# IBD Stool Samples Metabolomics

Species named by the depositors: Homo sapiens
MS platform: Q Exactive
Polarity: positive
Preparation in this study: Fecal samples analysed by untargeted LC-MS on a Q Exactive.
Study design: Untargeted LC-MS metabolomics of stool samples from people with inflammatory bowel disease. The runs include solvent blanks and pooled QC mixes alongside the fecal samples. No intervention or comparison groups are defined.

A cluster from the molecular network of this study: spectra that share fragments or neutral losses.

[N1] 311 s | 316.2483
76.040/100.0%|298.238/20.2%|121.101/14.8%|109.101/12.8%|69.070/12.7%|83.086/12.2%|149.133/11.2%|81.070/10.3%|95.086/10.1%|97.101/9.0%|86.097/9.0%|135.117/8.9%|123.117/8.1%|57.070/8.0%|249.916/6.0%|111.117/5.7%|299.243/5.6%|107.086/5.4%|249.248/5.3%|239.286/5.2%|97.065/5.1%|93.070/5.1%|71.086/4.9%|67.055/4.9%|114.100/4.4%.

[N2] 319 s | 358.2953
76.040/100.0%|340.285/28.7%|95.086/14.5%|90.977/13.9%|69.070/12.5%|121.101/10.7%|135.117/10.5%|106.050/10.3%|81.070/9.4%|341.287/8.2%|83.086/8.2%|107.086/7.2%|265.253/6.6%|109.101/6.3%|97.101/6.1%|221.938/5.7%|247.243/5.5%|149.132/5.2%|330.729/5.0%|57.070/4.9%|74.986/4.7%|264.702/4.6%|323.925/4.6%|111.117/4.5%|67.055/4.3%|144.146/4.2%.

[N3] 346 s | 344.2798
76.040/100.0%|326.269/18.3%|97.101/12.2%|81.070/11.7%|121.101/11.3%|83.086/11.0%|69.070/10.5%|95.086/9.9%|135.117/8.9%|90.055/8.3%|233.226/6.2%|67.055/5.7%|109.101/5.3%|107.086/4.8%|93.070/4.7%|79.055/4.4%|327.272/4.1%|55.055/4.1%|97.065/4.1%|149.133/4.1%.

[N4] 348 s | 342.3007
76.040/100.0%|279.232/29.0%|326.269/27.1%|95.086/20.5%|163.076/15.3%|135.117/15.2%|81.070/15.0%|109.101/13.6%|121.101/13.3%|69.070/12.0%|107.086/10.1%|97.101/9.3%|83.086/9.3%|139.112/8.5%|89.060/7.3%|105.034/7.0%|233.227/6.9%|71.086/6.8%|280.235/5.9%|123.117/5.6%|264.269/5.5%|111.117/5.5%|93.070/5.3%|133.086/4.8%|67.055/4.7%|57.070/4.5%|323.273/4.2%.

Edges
N3 - N4: 1.979 (+O -CH2)
N3 - N1: 28.031 (+C2H4)
N2 - N3: 14.016 (+CH2)

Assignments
N4: Tentative: N-Stearoylglycine (C20H39NO3, [M+H]+), CCCCCCCCCCCCCCCCCC(=O)NCC(=O)O, or a close isomer. Branching and double-bond position are not determined by this spectrum.
N3: The ion is C19H38NO4+.
N1: Fragments: 298.238 C17H32NO3+, 121.101 C9H13+, 109.101 C8H13+, 76.040 C2H6NO2+. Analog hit: 3-hydroxyundecanoyl glycine | CCCCCCCCC(O)CC(=O)NCC(=O)O | [M+H]+ | delta +56.0626 | +C4H8. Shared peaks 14, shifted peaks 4. Ion C17H34NO4+, neutral C17H33NO4. Suggests C4H8 more (longer chain). Treat the relationship as a lead only.
N2: The ion is C20H40NO4+.
